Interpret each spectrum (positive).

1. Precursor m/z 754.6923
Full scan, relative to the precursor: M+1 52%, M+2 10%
102.128  39,
203.108  6,
453.394  94 C28H53O4+,
474.845  5,
481.424  53 C30H57O4+,
509.456  77 C32H61O4+,
537.487  81 C34H65O4+,
565.519  100 C36H69O4+,
593.550  52 C38H73O4+
-> Composition C46H92NO6+; not identified further. RT = 649 s CE 23.

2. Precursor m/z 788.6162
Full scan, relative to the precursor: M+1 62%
184.073  100 C5H15NO4P+,
195.188  4,
224.134  5,
329.824  5,
539.607  4,
603.534  25 C39H71O4+,
788.613  29 precursor
-> PC 36:1, C44H86NO8P, [M+H]+; phosphatidylcholine by its class-specific fragments. RT = 651 s CE 23.

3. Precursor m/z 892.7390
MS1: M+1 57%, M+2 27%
107.862  4,
223.789  4,
249.289  4,
261.222  7 C18H29O+,
263.161  5,
319.371  4,
337.274  5 C21H37O3+,
595.471  40 C39H63O4+,
597.487  100 C39H65O4+,
667.950  5,
814.139  5,
875.715  6
-> Level 3: TG 54:8 | C57H94O6 | [M+NH4]+. RT = 658 s CE 23.

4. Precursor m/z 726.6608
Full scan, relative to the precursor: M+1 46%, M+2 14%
102.127  100,
103.868  22,
174.227  18,
240.144  21 C9H22NO6+,
253.239  18,
311.944  18,
319.028  21,
380.052  20,
384.438  17,
396.928  18,
417.908  18,
425.363  42 C26H49O4+,
443.388  20,
453.394  28 C28H53O4+,
509.454  24,
537.487  36 C34H65O4+,
565.519  33 C36H69O4+,
582.484  20
-> Composition C44H88NO6+; not identified further. RT = 660 s CE 23.

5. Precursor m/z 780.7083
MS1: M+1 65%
195.193  11,
212.056  12,
276.884  11,
481.425  47 C30H57O4+,
495.441  21 C31H59O4+,
507.440  66 C32H59O4+,
509.456  60 C32H61O4+,
521.456  59 C33H61O4+,
535.471  100 C34H63O4+,
537.489  22,
549.489  14,
561.537  14,
563.506  22,
721.471  15
-> Level 3: TG 45:1 | C48H90O6 | [M+NH4]+. RT = 670 s CE 23.

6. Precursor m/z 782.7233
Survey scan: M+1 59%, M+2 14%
102.128  100,
110.064  13,
184.074  23 C9H12O4+•,
194.251  15,
201.021  14,
228.938  16,
241.066  16,
270.032  15,
282.315  13 C19H40N+,
320.281  13,
481.424  79 C30H57O4+,
509.456  57 C32H61O4+,
537.486  78 C34H65O4+,
565.520  72 C36H69O4+,
593.551  71 C38H73O4+,
621.581  29 C40H77O4+,
723.492  44
-> Composition C48H96NO6+; not identified further. RT = 674 s CE 23.

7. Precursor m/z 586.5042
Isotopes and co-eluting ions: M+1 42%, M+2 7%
72.886  11,
89.060  22,
109.889  10,
126.008  11,
133.086  27,
177.112  11,
275.814  11,
293.679  12,
397.330  100 C24H45O4+,
425.364  80 C26H49O4+,
490.090  13,
511.239  12,
513.965  11,
569.427  17
-> Ion formula probably C34H68NO6+. RT = 677 s CE 23.

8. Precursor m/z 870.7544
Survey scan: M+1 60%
173.133  4,
184.074  8,
196.919  4,
208.249  3,
261.222  6 C18H29O+,
263.236  3,
313.273  4,
317.248  4,
367.076  3,
573.487  100 C37H65O4+,
575.503  82 C37H67O4+,
597.487  93 C39H65O4+,
599.503  10 C39H67O4+,
603.635  3,
853.730  9 C55H97O6+,
868.957  3
-> Lipid: TG 52:5 (C55H96O6, [M+NH4]+). RT = 682 s CE 23.

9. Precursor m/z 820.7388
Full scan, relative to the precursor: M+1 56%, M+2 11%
521.456  93 C33H61O4+,
522.462  3,
523.472  6 C33H63O4+,
547.471  48 C35H63O4+,
549.488  100 C35H65O4+,
550.490  4,
575.503  64 C37H67O4+,
577.520  13 C37H69O4+,
603.534  9 C39H71O4+,
708.617  3
-> triacylglycerol; TG 48:2; C51H94O6; [M+NH4]+. RT = 686 s CE 23.

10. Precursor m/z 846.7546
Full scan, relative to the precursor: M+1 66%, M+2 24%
547.471  73 C35H63O4+,
549.487  14 C35H65O4+,
573.487  13 C37H65O4+,
575.502  100 C37H67O4+,
576.508  3,
601.518  7 C39H69O4+,
603.533  8 C39H71O4+,
661.613  5 C43H81O4+
-> Lipid: TG 50:3 (C53H96O6, [M+NH4]+). Only the total of carbons and double bonds is known. RT = 692 s CE 23.

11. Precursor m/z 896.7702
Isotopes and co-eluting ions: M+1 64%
263.237  4,
597.487  17 C39H65O4+,
599.503  100 C39H67O4+,
600.506  3,
601.518  20 C39H69O4+,
879.743  6 C57H99O6+
-> [M+NH4]+ of TG 54:6, C57H98O6 (rule-based lipid annotation). RT = 695 s CE 23.

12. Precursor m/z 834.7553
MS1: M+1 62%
239.095  4,
299.063  12,
301.060  5,
355.070  19,
356.072  15,
357.069  12,
521.456  6 C33H61O4+,
535.472  100 C34H63O4+,
547.472  9 C35H63O4+,
549.488  68 C35H65O4+,
561.487  42 C36H65O4+,
563.503  90 C36H67O4+,
575.502  46 C37H67O4+,
577.520  11 C37H69O4+,
589.519  37 C38H69O4+,
603.534  6 C39H71O4+,
747.493  30,
748.495  7
-> Lipid: TG 49:2 (C52H96O6, [M+NH4]+). Only the total of carbons and double bonds is known. RT = 701 s CE 23.

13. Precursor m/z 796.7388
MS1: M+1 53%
495.442  5,
523.472  100 C33H63O4+,
537.485  6,
551.503  56 C35H67O4+
-> [M+NH4]+ of TG 46:0, C49H94O6 (rule-based lipid annotation). RT = 702 s CE 23.

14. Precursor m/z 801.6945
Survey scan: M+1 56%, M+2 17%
523.470  2 C31H64NaO4+,
545.454  5 C33H62NaO4+,
551.505  1,
573.485  2 C35H66NaO4+,
801.694  100 precursor
-> C49H94NaO6+; most likely C49H94O6 as [M+Na]+. No structure assigned. RT = 704 s CE 23.

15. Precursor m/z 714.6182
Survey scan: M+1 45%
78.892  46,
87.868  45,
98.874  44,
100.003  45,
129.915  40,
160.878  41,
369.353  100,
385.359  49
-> [M+NH4]+ of CE 22:6, C49H76O2 (rule-based lipid annotation). RT = 705 s CE 23.

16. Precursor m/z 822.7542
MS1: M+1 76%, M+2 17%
523.472  56 C33H63O4+,
549.487  100 C35H65O4+,
550.490  3,
551.503  21 C35H67O4+,
577.519  58 C37H69O4+
-> triacylglycerol; TG 48:1; C51H96O6; [M+NH4]+. Sum composition; the individual chains are not resolved. RT = 706 s CE 23.

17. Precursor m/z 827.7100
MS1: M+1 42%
523.471  1 C33H63O4+,
545.452  1 C33H62NaO4+,
549.489  1 C35H65O4+,
571.469  2 C35H64NaO4+,
573.486  1,
599.500  2 C37H68NaO4+,
827.710  100 precursor
-> C51H96NaO6+; most likely C51H96O6 as [M+Na]+. No structure assigned. RT = 708 s CE 23.

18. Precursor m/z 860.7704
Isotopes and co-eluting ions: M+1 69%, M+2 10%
142.176  5,
197.863  6,
293.899  6,
339.290  8 C21H39O3+,
504.347  6,
547.475  7,
549.487  7 C35H65O4+,
561.487  100 C36H65O4+,
563.503  52 C36H67O4+,
573.489  8 C37H65O4+,
575.503  71 C37H67O4+,
587.505  33,
589.519  71 C38H69O4+,
590.520  7,
601.518  22 C39H69O4+,
603.533  14 C39H71O4+,
615.534  7 C40H71O4+,
773.505  7
-> [M+NH4]+ of TG 51:3, C54H98O6 (rule-based lipid annotation). RT = 710 s CE 23.

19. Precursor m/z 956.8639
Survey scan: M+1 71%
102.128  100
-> Composition C61H114NO6+; not identified further. RT = 711 s CE 23.

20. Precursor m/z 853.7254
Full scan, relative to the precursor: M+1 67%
549.489  1,
571.470  3 C35H64NaO4+,
575.505  1 C37H67O4+,
597.485  2 C37H66NaO4+,
599.502  1,
625.516  1 C39H70NaO4+,
853.725  100 precursor
-> C53H98NaO6+; most likely C53H98O6 as [M+Na]+. No structure assigned. Class: Glycerolipids. RT = 713 s CE 23.

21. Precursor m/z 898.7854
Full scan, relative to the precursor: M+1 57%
261.221  5 C18H29O+,
263.237  4,
265.252  3,
339.289  4,
597.488  8 C39H65O4+,
599.503  82 C39H67O4+,
600.507  5,
601.518  100 C39H69O4+,
602.523  4,
603.534  23 C39H71O4+,
881.759  6 C57H101O6+
-> Lipid: TG 54:5 (C57H100O6, [M+NH4]+). Sum composition; the individual chains are not resolved. RT = 714 s CE 23.

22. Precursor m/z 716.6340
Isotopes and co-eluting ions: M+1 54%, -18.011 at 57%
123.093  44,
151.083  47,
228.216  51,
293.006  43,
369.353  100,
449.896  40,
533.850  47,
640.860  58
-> cholesteryl ester; CE 22:5; C49H78O2; [M+NH4]+. Double-bond position and branching are not determined. RT = 717 s CE 23.

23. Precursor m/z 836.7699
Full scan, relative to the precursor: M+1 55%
313.272  4,
523.471  4 C33H63O4+,
535.472  6 C34H63O4+,
537.487  75 C34H65O4+,
549.488  35 C35H65O4+,
551.504  13 C35H67O4+,
563.502  100 C36H67O4+,
565.520  25 C36H69O4+,
577.519  49 C37H69O4+,
591.533  25 C38H71O4+,
651.535  7
-> Lipid: TG 49:1 (C52H98O6, [M+NH4]+). Only the total of carbons and double bonds is known. RT = 719 s CE 23.

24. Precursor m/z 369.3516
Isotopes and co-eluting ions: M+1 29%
57.070  3 C4H9+,
81.070  2 C6H9+,
95.085  2 C7H11+,
109.101  3 C8H13+,
127.112  5,
135.117  4 C10H15+,
147.117  5 C11H15+,
149.132  2 C11H17+,
161.132  4 C12H17+,
175.148  2 C13H19+,
189.164  2 C14H21+,
203.179  2 C15H23+,
215.179  2 C16H23+,
233.226  2 C17H29+,
243.210  3 C18H27+,
259.242  2 C19H31+,
287.273  2 C21H35+,
369.351  100 precursor
-> Composition C27H45+; not identified further. May be an in-source fragment. RT = 721 s CE 23.

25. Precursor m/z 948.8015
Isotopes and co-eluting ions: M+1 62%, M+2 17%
102.128  7 C6H16N+,
163.148  4,
200.240  3,
211.149  3,
265.253  5 C18H33O+,
271.242  3,
311.237  3,
339.290  9 C21H39O3+,
603.534  100 C39H71O4+,
604.536  3,
649.517  42 C43H69O4+,
675.532  5 C45H71O4+,
880.742  23
-> Lipid: TG 58:8 (C61H102O6, [M+NH4]+). RT = 722 s CE 23.

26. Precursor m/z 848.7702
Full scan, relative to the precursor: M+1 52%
313.274  7 C19H37O3+,
547.470  6,
549.487  53 C35H65O4+,
551.503  32 C35H67O4+,
575.503  100 C37H67O4+,
577.518  63 C37H69O4+,
603.532  7
-> Lipid: TG 50:2 (C53H98O6, [M+NH4]+). RT = 722 s CE 23.

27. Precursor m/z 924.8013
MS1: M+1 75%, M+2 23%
105.070  8 C8H9+,
109.101  8 C8H13+,
133.101  8 C10H13+,
204.184  8,
313.253  13 C22H33O+,
314.257  13,
314.278  8,
339.290  12,
577.518  64 C37H69O4+,
578.522  100,
603.535  14 C39H71O4+,
604.538  25,
625.518  47 C41H69O4+,
626.521  94,
651.535  38 C43H71O4+,
652.538  82,
654.558  10,
908.782  15 C59H104O6+•
-> Lipid: TG 56:6 (C59H102O6, [M+NH4]+). RT = 724 s CE 23.

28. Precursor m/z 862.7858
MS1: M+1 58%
549.487  9 C35H65O4+,
563.503  100 C36H67O4+,
575.504  23 C37H67O4+,
577.519  27 C37H69O4+,
589.518  31 C38H69O4+,
591.535  29 C38H71O4+,
603.533  22 C39H71O4+
-> Lipid: TG 51:2 (C54H100O6, [M+NH4]+). RT = 724 s CE 23.

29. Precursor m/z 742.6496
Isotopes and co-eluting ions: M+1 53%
98.105  39,
112.026  46,
171.192  40,
237.089  43,
289.968  41,
369.352  100 C27H45+,
539.526  49,
638.148  65,
658.775  52
-> cholesteryl ester; CE 24:6; C51H80O2; [M+NH4]+. RT = 728 s CE 23.

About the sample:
Sample origin: Homo sapiens
MS platform: Thermo Orbitrap Exploris 240
Treatment: HCMV infection (TB40/E-GFP)
Strain: HFF-hTERT fibroblasts
Time: 72 hours post infection
Material: cultured fibroblast cells
Run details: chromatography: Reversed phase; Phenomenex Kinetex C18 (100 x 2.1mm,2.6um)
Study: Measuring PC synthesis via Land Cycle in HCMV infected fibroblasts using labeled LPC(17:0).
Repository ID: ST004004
